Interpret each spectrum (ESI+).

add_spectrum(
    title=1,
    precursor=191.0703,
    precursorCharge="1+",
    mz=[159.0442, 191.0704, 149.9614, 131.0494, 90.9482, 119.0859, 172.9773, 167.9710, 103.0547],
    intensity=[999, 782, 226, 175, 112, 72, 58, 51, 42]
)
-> Composition C11H11O3+; not identified further. Confidence 1.00. Retention time: 14.7 min.
Peak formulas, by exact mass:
103.0547: C8H7+ (C3H4O3 lost)
119.0859: C9H11+ (C2O3 lost)
131.0494: C9H7O+ (C2H4O2 lost)
159.0442: C10H7O2+ (CH4O lost)
191.0704: precursor

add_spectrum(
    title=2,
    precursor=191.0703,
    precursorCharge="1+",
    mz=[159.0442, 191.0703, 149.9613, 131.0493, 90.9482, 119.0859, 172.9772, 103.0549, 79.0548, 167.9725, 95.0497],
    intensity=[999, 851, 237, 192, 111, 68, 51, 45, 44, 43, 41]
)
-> Composition C11H11O3+; not identified further. Confidence 0.99. Retention time: 14.8 min.
Peak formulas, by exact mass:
79.0548: C6H7+ (C5H4O3 lost)
95.0497: C6H7O+ (C5H4O2 lost)
103.0549: C8H7+ (C3H4O3 lost)
119.0859: C9H11+ (C2O3 lost)
131.0493: C9H7O+ (C2H4O2 lost)
159.0442: C10H7O2+ (CH4O lost)
191.0703: precursor

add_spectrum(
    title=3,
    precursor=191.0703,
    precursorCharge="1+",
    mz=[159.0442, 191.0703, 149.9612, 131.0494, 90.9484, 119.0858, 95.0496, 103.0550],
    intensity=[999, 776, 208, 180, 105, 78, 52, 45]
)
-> Composition C11H11O3+; not identified further. Confidence 1.00. Retention time: 14.9 min.
Peak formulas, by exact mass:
95.0496: C6H7O+ (C5H4O2 lost)
103.0550: C8H7+ (C3H4O3 lost)
119.0858: C9H11+ (C2O3 lost)
131.0494: C9H7O+ (C2H4O2 lost)
159.0442: C10H7O2+ (CH4O lost)
191.0703: precursor

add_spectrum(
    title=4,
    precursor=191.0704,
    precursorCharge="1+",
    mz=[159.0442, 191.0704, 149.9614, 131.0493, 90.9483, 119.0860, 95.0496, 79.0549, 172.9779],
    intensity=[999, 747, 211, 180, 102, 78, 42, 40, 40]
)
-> Composition C11H11O3+; not identified further. Confidence 1.00. Retention time: 15.0 min.
Peak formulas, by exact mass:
79.0549: C6H7+ (C5H4O3 lost)
95.0496: C6H7O+ (C5H4O2 lost)
119.0860: C9H11+ (C2O3 lost)
131.0493: C9H7O+ (C2H4O2 lost)
159.0442: C10H7O2+ (CH4O lost)
191.0704: precursor

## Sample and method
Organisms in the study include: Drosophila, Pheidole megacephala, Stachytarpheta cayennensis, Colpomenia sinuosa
Acquired on: Q Exactive
This injection: extract: methanol-water (4:1); material: insect; latitude and longitude as deposited: 21.63 N, 158.04 W; method: C18 reverse phase, positive mode, Q Exactive
Data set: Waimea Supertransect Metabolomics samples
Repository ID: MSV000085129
